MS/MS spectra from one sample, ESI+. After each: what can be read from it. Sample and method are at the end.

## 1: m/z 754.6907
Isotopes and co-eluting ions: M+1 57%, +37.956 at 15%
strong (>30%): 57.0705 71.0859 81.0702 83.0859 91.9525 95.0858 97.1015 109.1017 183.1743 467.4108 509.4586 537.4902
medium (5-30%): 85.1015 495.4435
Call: triacylglycerol; TG 43:0; C46H88O6; [M+NH4]+. Retention time: 1188 s. CE 27.5.
Peak formulas, by exact mass: 57.0705 C4H9+; 71.0859 C5H11+; 81.0702 C6H9+; 83.0859 C6H11+; 85.1015 C6H13+; 95.0858 C7H11+; 97.1015 C7H13+; 109.1017 C8H13+; 183.1743 C12H23O+; 467.4108 C29H55O4+; 495.4435 C31H59O4+; 509.4586 C32H61O4+; 537.4902 C34H65O4+

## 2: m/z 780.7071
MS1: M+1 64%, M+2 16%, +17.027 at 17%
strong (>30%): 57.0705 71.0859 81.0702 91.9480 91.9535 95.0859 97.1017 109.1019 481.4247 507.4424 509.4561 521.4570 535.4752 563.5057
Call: Level 3: TG 45:1 | C48H90O6 | [M+NH4]+. Retention time: 1188 s. CE 27.5.
Peak formulas, by exact mass: 57.0705 C4H9+; 71.0859 C5H11+; 81.0702 C6H9+; 95.0859 C7H11+; 97.1017 C7H13+; 109.1019 C8H13+; 481.4247 C30H57O4+; 507.4424 C32H59O4+; 509.4561 C32H61O4+; 521.4570 C33H61O4+; 535.4752 C34H63O4+; 563.5057 C36H67O4+

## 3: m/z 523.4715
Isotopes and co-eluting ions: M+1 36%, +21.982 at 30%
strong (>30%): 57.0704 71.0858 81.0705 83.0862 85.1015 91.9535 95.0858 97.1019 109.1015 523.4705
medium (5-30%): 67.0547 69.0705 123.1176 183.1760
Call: Ion C33H63O4+, likely [M+H-H2O]+ of C33H64O5; structure open. Retention time: 1190 s. CE 27.5.
Peak formulas, by exact mass: 57.0704 C4H9+; 67.0547 C5H7+; 69.0705 C5H9+; 71.0858 C5H11+; 81.0705 C6H9+; 83.0862 C6H11+; 85.1015 C6H13+; 95.0858 C7H11+; 97.1019 C7H13+; 109.1015 C8H13+; 123.1176 C9H15+; 183.1760 C12H23O+; 523.4705 precursor

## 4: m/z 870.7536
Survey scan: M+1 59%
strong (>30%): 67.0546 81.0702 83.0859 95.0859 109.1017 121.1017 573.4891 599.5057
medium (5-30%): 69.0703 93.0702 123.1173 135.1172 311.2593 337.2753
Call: triacylglycerol; TG 52:5; C55H96O6; [M+NH4]+. Only the total of carbons and double bonds is known. Retention time: 1190 s. CE 27.5.
Peak formulas, by exact mass: 67.0546 C5H7+; 69.0703 C5H9+; 81.0702 C6H9+; 83.0859 C6H11+; 93.0702 C7H9+; 95.0859 C7H11+; 109.1017 C8H13+; 121.1017 C9H13+; 123.1173 C9H15+; 135.1172 C10H15+; 311.2593 C19H35O3+; 337.2753 C21H37O3+; 573.4891 C37H65O4+; 599.5057 C39H67O4+

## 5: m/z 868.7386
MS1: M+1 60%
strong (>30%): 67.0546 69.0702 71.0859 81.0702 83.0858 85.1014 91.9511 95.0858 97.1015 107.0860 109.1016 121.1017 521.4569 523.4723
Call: Level 3: TG 52:6 | C55H94O6 | [M+NH4]+. Retention time: 1191 s. CE 27.5.
Peak formulas, by exact mass: 67.0546 C5H7+; 69.0702 C5H9+; 71.0859 C5H11+; 81.0702 C6H9+; 83.0858 C6H11+; 85.1014 C6H13+; 95.0858 C7H11+; 97.1015 C7H13+; 107.0860 C8H11+; 109.1016 C8H13+; 121.1017 C9H13+; 521.4569 C33H61O4+; 523.4723 C33H63O4+

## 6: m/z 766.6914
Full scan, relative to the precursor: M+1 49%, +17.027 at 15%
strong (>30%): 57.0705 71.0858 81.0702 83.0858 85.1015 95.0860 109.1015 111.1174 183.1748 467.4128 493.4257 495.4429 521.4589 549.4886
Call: triacylglycerol; TG 44:1; C47H88O6; [M+NH4]+. Only the total of carbons and double bonds is known. Retention time: 1195 s. CE 27.5.
Peak formulas, by exact mass: 57.0705 C4H9+; 71.0858 C5H11+; 81.0702 C6H9+; 83.0858 C6H11+; 85.1015 C6H13+; 95.0860 C7H11+; 109.1015 C8H13+; 111.1174 C8H15+; 183.1748 C12H23O+; 467.4128 C29H55O4+; 493.4257 C31H57O4+; 495.4429 C31H59O4+; 521.4589 C33H61O4+; 549.4886 C35H65O4+

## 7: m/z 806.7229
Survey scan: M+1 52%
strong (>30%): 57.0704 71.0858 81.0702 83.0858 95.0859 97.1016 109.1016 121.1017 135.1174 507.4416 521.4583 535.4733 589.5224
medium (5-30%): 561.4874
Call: [M+NH4]+ of TG 47:2, C50H92O6 (rule-based lipid annotation). Retention time: 1196 s. CE 27.5.
Peak formulas, by exact mass: 57.0704 C4H9+; 71.0858 C5H11+; 81.0702 C6H9+; 83.0858 C6H11+; 95.0859 C7H11+; 97.1016 C7H13+; 109.1016 C8H13+; 121.1017 C9H13+; 135.1174 C10H15+; 507.4416 C32H59O4+; 521.4583 C33H61O4+; 535.4733 C34H63O4+; 561.4874 C36H65O4+; 589.5224 C38H69O4+

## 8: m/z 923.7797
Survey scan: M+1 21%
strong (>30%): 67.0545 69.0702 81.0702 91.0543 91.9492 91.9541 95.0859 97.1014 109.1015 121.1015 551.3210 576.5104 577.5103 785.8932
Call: The ion is C58H103N2O6+. This ion alone may not settle the call. Retention time: 1196 s. CE 27.5.
Peak formulas, by exact mass: 67.0545 C5H7+; 69.0702 C5H9+; 81.0702 C6H9+; 91.0543 C7H7+; 95.0859 C7H11+; 97.1014 C7H13+; 109.1015 C8H13+; 121.1015 C9H13+; 577.5103 C39H65N2O+

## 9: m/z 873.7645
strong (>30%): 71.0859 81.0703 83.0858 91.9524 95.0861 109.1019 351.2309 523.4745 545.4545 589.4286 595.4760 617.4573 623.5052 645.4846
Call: The ion is C54H101N2O6+. This ion alone may not settle the call. Retention time: 1197 s. CE 27.5.
Peak formulas, by exact mass: 71.0859 C5H11+; 81.0703 C6H9+; 83.0858 C6H11+; 95.0861 C7H11+; 109.1019 C8H13+; 523.4745 C33H63O4+; 595.4760 C34H63N2O6+; 623.5052 C36H67N2O6+

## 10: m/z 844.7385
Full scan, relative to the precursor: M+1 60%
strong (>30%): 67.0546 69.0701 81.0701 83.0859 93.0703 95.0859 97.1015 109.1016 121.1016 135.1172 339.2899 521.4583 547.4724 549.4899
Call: Lipid: TG 50:4 (C53H94O6, [M+NH4]+). Retention time: 1198 s. CE 27.5.
Peak formulas, by exact mass: 67.0546 C5H7+; 69.0701 C5H9+; 81.0701 C6H9+; 83.0859 C6H11+; 93.0703 C7H9+; 95.0859 C7H11+; 97.1015 C7H13+; 109.1016 C8H13+; 121.1016 C9H13+; 135.1172 C10H15+; 339.2899 C21H39O3+; 521.4583 C33H61O4+; 547.4724 C35H63O4+; 549.4899 C35H65O4+

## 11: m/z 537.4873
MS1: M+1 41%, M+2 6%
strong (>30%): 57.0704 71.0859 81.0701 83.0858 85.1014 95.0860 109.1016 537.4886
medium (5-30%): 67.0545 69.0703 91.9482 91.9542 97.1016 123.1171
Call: Tentative composition C34H65O4+. Retention time: 1198 s. CE 27.5.
Peak formulas, by exact mass: 57.0704 C4H9+; 67.0545 C5H7+; 69.0703 C5H9+; 71.0859 C5H11+; 81.0701 C6H9+; 83.0858 C6H11+; 85.1014 C6H13+; 95.0860 C7H11+; 97.1016 C7H13+; 109.1016 C8H13+; 123.1171 C9H15+; 537.4886 precursor

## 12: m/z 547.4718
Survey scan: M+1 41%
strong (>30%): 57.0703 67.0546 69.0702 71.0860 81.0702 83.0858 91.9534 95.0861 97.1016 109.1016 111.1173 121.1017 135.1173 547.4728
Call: The ion is C35H63O4+. Likely class: Glycerolipids. Retention time: 1198 s. CE 27.5.
Peak formulas, by exact mass: 57.0703 C4H9+; 67.0546 C5H7+; 69.0702 C5H9+; 71.0860 C5H11+; 81.0702 C6H9+; 83.0858 C6H11+; 95.0861 C7H11+; 97.1016 C7H13+; 109.1016 C8H13+; 111.1173 C8H15+; 121.1017 C9H13+; 135.1173 C10H15+; 547.4728 precursor

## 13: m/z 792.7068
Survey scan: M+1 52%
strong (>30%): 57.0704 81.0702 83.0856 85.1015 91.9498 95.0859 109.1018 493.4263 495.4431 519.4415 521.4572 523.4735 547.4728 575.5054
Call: [M+NH4]+ of TG 46:2, C49H90O6 (rule-based lipid annotation). Sum composition; the individual chains are not resolved. Retention time: 1201 s. CE 27.5.
Peak formulas, by exact mass: 57.0704 C4H9+; 81.0702 C6H9+; 83.0856 C6H11+; 85.1015 C6H13+; 95.0859 C7H11+; 109.1018 C8H13+; 493.4263 C31H57O4+; 495.4431 C31H59O4+; 519.4415 C33H59O4+; 521.4572 C33H61O4+; 523.4735 C33H63O4+; 547.4728 C35H63O4+; 575.5054 C37H67O4+

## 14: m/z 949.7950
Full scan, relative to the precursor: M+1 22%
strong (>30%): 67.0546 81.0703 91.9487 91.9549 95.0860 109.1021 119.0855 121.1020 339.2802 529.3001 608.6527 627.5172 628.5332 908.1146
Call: The ion is C60H105N2O6+. This ion alone may not settle the call. Retention time: 1201 s. CE 27.5.
Peak formulas, by exact mass: 67.0546 C5H7+; 81.0703 C6H9+; 95.0860 C7H11+; 109.1021 C8H13+; 119.0855 C9H11+; 121.1020 C9H13+; 339.2802 C23H35N2+; 627.5172 C39H67N2O4+; 628.5332 C40H70NO4+

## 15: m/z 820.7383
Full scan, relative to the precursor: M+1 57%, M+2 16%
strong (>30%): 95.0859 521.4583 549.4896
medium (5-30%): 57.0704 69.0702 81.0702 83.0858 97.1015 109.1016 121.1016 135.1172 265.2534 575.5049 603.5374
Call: Lipid: TG 48:2 (C51H94O6, [M+NH4]+). Retention time: 1212 s. CE 27.5.
Peak formulas, by exact mass: 57.0704 C4H9+; 69.0702 C5H9+; 81.0702 C6H9+; 83.0858 C6H11+; 95.0859 C7H11+; 97.1015 C7H13+; 109.1016 C8H13+; 121.1016 C9H13+; 135.1172 C10H15+; 265.2534 C18H33O+; 521.4583 C33H61O4+; 549.4896 C35H65O4+; 575.5049 C37H67O4+; 603.5374 C39H71O4+

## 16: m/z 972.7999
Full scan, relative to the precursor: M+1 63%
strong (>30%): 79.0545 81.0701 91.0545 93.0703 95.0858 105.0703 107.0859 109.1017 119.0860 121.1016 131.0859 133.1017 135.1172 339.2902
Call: triacylglycerol; TG 60:10; C63H102O6; [M+NH4]+. Retention time: 1215 s. CE 27.5.
Peak formulas, by exact mass: 79.0545 C6H7+; 81.0701 C6H9+; 91.0545 C7H7+; 93.0703 C7H9+; 95.0858 C7H11+; 105.0703 C8H9+; 107.0859 C8H11+; 109.1017 C8H13+; 119.0860 C9H11+; 121.1016 C9H13+; 131.0859 C10H11+; 133.1017 C10H13+; 135.1172 C10H15+; 339.2902 C21H39O3+

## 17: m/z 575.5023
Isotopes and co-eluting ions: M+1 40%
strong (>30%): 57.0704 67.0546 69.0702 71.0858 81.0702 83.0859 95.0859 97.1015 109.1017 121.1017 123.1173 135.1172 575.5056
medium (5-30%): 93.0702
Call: The ion is C37H67O4+. Retention time: 1217 s. CE 27.5.
Peak formulas, by exact mass: 57.0704 C4H9+; 67.0546 C5H7+; 69.0702 C5H9+; 71.0858 C5H11+; 81.0702 C6H9+; 83.0859 C6H11+; 93.0702 C7H9+; 95.0859 C7H11+; 97.1015 C7H13+; 109.1017 C8H13+; 121.1017 C9H13+; 123.1173 C9H15+; 135.1172 C10H15+; 575.5056 precursor

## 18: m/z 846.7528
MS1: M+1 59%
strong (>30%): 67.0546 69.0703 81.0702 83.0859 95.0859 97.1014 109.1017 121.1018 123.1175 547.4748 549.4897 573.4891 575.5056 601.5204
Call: triacylglycerol; TG 50:3; C53H96O6; [M+NH4]+. Retention time: 1220 s. CE 27.5.
Peak formulas, by exact mass: 67.0546 C5H7+; 69.0703 C5H9+; 81.0702 C6H9+; 83.0859 C6H11+; 95.0859 C7H11+; 97.1014 C7H13+; 109.1017 C8H13+; 121.1018 C9H13+; 123.1175 C9H15+; 547.4748 C35H63O4+; 549.4897 C35H65O4+; 573.4891 C37H65O4+; 575.5056 C37H67O4+; 601.5204 C39H69O4+

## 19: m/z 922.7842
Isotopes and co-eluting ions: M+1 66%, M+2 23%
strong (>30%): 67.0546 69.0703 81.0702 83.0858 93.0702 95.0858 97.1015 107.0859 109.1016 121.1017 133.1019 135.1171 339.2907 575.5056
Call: Lipid: TG 56:7 (C59H100O6, [M+NH4]+). Only the total of carbons and double bonds is known. Retention time: 1223 s. CE 27.5.
Peak formulas, by exact mass: 67.0546 C5H7+; 69.0703 C5H9+; 81.0702 C6H9+; 83.0858 C6H11+; 93.0702 C7H9+; 95.0858 C7H11+; 97.1015 C7H13+; 107.0859 C8H11+; 109.1016 C8H13+; 121.1017 C9H13+; 133.1019 C10H13+; 135.1171 C10H15+; 339.2907 C21H39O3+; 575.5056 C37H67O4+

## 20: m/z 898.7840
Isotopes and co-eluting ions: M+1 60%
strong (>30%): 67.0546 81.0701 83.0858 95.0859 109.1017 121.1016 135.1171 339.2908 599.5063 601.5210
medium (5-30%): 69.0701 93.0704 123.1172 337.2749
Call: Lipid: TG 54:5 (C57H100O6, [M+NH4]+). Only the total of carbons and double bonds is known. Retention time: 1225 s. CE 27.5.
Peak formulas, by exact mass: 67.0546 C5H7+; 69.0701 C5H9+; 81.0701 C6H9+; 83.0858 C6H11+; 93.0704 C7H9+; 95.0859 C7H11+; 109.1017 C8H13+; 121.1016 C9H13+; 123.1172 C9H15+; 135.1171 C10H15+; 337.2749 C21H37O3+; 339.2908 C21H39O3+; 599.5063 C39H67O4+; 601.5210 C39H69O4+

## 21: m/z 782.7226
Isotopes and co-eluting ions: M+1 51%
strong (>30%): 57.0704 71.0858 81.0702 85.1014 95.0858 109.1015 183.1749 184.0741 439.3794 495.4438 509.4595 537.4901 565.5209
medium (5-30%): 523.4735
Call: [M+NH4]+ of TG 45:0, C48H92O6 (rule-based lipid annotation). Sum composition; the individual chains are not resolved. Retention time: 1226 s. CE 27.5.
Peak formulas, by exact mass: 57.0704 C4H9+; 71.0858 C5H11+; 81.0702 C6H9+; 85.1014 C6H13+; 95.0858 C7H11+; 109.1015 C8H13+; 183.1749 C12H23O+; 439.3794 C27H51O4+; 495.4438 C31H59O4+; 509.4595 C32H61O4+; 523.4735 C33H63O4+; 537.4901 C34H65O4+; 565.5209 C36H69O4+

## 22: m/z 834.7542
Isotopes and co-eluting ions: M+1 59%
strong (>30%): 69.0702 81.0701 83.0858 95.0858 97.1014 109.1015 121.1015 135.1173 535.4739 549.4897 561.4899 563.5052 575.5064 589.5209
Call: [M+NH4]+ of TG 49:2, C52H96O6 (rule-based lipid annotation). Only the total of carbons and double bonds is known. Retention time: 1231 s. CE 27.5.
Peak formulas, by exact mass: 69.0702 C5H9+; 81.0701 C6H9+; 83.0858 C6H11+; 95.0858 C7H11+; 97.1014 C7H13+; 109.1015 C8H13+; 121.1015 C9H13+; 135.1173 C10H15+; 535.4739 C34H63O4+; 549.4897 C35H65O4+; 561.4899 C36H65O4+; 563.5052 C36H67O4+; 575.5064 C37H67O4+; 589.5209 C38H69O4+

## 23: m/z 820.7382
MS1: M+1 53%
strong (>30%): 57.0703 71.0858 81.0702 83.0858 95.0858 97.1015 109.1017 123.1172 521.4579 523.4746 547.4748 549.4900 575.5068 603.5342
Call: triacylglycerol; TG 48:2; C51H94O6; [M+NH4]+. Only the total of carbons and double bonds is known. Retention time: 1234 s. CE 27.5.
Peak formulas, by exact mass: 57.0703 C4H9+; 71.0858 C5H11+; 81.0702 C6H9+; 83.0858 C6H11+; 95.0858 C7H11+; 97.1015 C7H13+; 109.1017 C8H13+; 123.1172 C9H15+; 521.4579 C33H61O4+; 523.4746 C33H63O4+; 547.4748 C35H63O4+; 549.4900 C35H65O4+; 575.5068 C37H67O4+; 603.5342 C39H71O4+

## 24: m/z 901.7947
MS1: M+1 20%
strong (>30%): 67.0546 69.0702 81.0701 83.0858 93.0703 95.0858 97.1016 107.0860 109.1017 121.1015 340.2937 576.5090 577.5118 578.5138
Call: The ion is C56H105N2O6+. This ion alone may not settle the call. Retention time: 1234 s. CE 27.5.
Peak formulas, by exact mass: 67.0546 C5H7+; 69.0702 C5H9+; 81.0701 C6H9+; 83.0858 C6H11+; 93.0703 C7H9+; 95.0858 C7H11+; 97.1016 C7H13+; 107.0860 C8H11+; 109.1017 C8H13+; 121.1015 C9H13+; 577.5118 C32H69N2O6+; 578.5138 C36H68NO4+

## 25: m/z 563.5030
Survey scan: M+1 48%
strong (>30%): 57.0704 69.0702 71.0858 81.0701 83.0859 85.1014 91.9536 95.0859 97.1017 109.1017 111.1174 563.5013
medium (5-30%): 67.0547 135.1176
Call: Ion C36H67O4+, likely [M+H-H2O]+ of C36H68O5; structure open. Likely class: Glycerolipids. Retention time: 1235 s. CE 27.5.
Peak formulas, by exact mass: 57.0704 C4H9+; 67.0547 C5H7+; 69.0702 C5H9+; 71.0858 C5H11+; 81.0701 C6H9+; 83.0859 C6H11+; 85.1014 C6H13+; 95.0859 C7H11+; 97.1017 C7H13+; 109.1017 C8H13+; 111.1174 C8H15+; 135.1176 C10H15+; 563.5013 precursor

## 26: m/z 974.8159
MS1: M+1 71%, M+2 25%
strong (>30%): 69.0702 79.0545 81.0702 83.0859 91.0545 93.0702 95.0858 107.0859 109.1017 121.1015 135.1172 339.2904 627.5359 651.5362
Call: Lipid: TG 60:9 (C63H104O6, [M+NH4]+). Retention time: 1237 s. CE 27.5.
Peak formulas, by exact mass: 69.0702 C5H9+; 79.0545 C6H7+; 81.0702 C6H9+; 83.0859 C6H11+; 91.0545 C7H7+; 93.0702 C7H9+; 95.0858 C7H11+; 107.0859 C8H11+; 109.1017 C8H13+; 121.1015 C9H13+; 135.1172 C10H15+; 339.2904 C21H39O3+; 627.5359 C41H71O4+; 651.5362 C43H71O4+

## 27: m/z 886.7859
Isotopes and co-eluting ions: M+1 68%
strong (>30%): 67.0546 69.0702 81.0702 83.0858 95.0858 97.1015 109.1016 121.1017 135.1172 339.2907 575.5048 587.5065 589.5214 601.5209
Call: triacylglycerol; TG 53:4; C56H100O6; [M+NH4]+. Retention time: 1237 s. CE 27.5.
Peak formulas, by exact mass: 67.0546 C5H7+; 69.0702 C5H9+; 81.0702 C6H9+; 83.0858 C6H11+; 95.0858 C7H11+; 97.1015 C7H13+; 109.1016 C8H13+; 121.1017 C9H13+; 135.1172 C10H15+; 339.2907 C21H39O3+; 575.5048 C37H67O4+; 587.5065 C38H67O4+; 589.5214 C38H69O4+; 601.5209 C39H69O4+

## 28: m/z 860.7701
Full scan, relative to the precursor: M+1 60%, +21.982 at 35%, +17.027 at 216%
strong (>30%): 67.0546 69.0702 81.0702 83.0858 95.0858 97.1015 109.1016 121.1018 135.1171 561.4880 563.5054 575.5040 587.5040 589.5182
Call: Lipid: TG 51:3 (C54H98O6, [M+NH4]+). Sum composition; the individual chains are not resolved. Retention time: 1239 s. CE 27.5.
Peak formulas, by exact mass: 67.0546 C5H7+; 69.0702 C5H9+; 81.0702 C6H9+; 83.0858 C6H11+; 95.0858 C7H11+; 97.1015 C7H13+; 109.1016 C8H13+; 121.1018 C9H13+; 135.1171 C10H15+; 561.4880 C36H65O4+; 563.5054 C36H67O4+; 575.5040 C37H67O4+; 587.5040 C38H67O4+; 589.5182 C38H69O4+

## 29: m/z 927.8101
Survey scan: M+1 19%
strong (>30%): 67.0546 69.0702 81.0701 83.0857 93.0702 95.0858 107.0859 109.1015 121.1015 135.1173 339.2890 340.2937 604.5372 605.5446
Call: The ion is C58H107N2O6+. This ion alone may not settle the call. Retention time: 1240 s. CE 27.5.
Peak formulas, by exact mass: 67.0546 C5H7+; 69.0702 C5H9+; 81.0701 C6H9+; 83.0857 C6H11+; 93.0702 C7H9+; 95.0858 C7H11+; 107.0859 C8H11+; 109.1015 C8H13+; 121.1015 C9H13+; 135.1173 C10H15+; 339.2890 C21H39O3+; 604.5372 C38H70NO4+; 605.5446 C34H73N2O6+

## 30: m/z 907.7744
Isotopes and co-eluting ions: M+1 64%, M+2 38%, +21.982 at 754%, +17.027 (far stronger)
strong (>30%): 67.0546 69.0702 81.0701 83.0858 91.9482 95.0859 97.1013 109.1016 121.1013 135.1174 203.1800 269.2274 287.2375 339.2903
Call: Ion C59H103O6+, likely [M+H]+ of C59H102O6; structure open. Retention time: 1240 s. CE 27.5.
Peak formulas, by exact mass: 67.0546 C5H7+; 69.0702 C5H9+; 81.0701 C6H9+; 83.0858 C6H11+; 95.0859 C7H11+; 97.1013 C7H13+; 109.1016 C8H13+; 121.1013 C9H13+; 135.1174 C10H15+; 203.1800 C15H23+; 269.2274 C20H29+; 287.2375 C20H31O+; 339.2903 C21H39O3+

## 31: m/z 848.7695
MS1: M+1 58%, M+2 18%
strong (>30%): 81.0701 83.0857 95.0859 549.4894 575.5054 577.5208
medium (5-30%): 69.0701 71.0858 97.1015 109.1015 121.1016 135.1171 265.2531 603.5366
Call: triacylglycerol; TG 50:2; C53H98O6; [M+NH4]+. Retention time: 1243 s. CE 27.5.
Peak formulas, by exact mass: 69.0701 C5H9+; 71.0858 C5H11+; 81.0701 C6H9+; 83.0857 C6H11+; 95.0859 C7H11+; 97.1015 C7H13+; 109.1015 C8H13+; 121.1016 C9H13+; 135.1171 C10H15+; 265.2531 C18H33O+; 549.4894 C35H65O4+; 575.5054 C37H67O4+; 577.5208 C37H69O4+; 603.5366 C39H71O4+

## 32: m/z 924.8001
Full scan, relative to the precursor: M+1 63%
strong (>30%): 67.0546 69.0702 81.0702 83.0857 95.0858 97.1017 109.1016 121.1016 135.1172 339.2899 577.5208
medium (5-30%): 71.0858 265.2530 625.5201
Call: Lipid: TG 56:6 (C59H102O6, [M+NH4]+). Retention time: 1245 s. CE 27.5.
Peak formulas, by exact mass: 67.0546 C5H7+; 69.0702 C5H9+; 71.0858 C5H11+; 81.0702 C6H9+; 83.0857 C6H11+; 95.0858 C7H11+; 97.1017 C7H13+; 109.1016 C8H13+; 121.1016 C9H13+; 135.1172 C10H15+; 265.2530 C18H33O+; 339.2899 C21H39O3+; 577.5208 C37H69O4+; 625.5201 C41H69O4+

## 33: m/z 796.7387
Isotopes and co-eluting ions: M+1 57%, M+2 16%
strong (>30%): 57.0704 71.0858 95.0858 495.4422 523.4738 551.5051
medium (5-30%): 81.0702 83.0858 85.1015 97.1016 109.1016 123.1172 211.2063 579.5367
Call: [M+NH4]+ of TG 46:0, C49H94O6 (rule-based lipid annotation). Retention time: 1245 s. CE 27.5.
Peak formulas, by exact mass: 57.0704 C4H9+; 71.0858 C5H11+; 81.0702 C6H9+; 83.0858 C6H11+; 85.1015 C6H13+; 95.0858 C7H11+; 97.1016 C7H13+; 109.1016 C8H13+; 123.1172 C9H15+; 211.2063 C14H27O+; 495.4422 C31H59O4+; 523.4738 C33H63O4+; 551.5051 C35H67O4+; 579.5367 C37H71O4+

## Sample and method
Source: Mus musculus
Mass spectrometer: Thermo Q Exactive Orbitrap
Study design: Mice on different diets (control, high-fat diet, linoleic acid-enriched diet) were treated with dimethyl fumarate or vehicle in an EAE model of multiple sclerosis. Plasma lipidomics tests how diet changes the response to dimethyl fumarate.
Run details: medium: linoleic acid-enriched diet; treatment: dimethyl fumarate; material: blood plasma; diet: LA; sample source: Plasma
Project: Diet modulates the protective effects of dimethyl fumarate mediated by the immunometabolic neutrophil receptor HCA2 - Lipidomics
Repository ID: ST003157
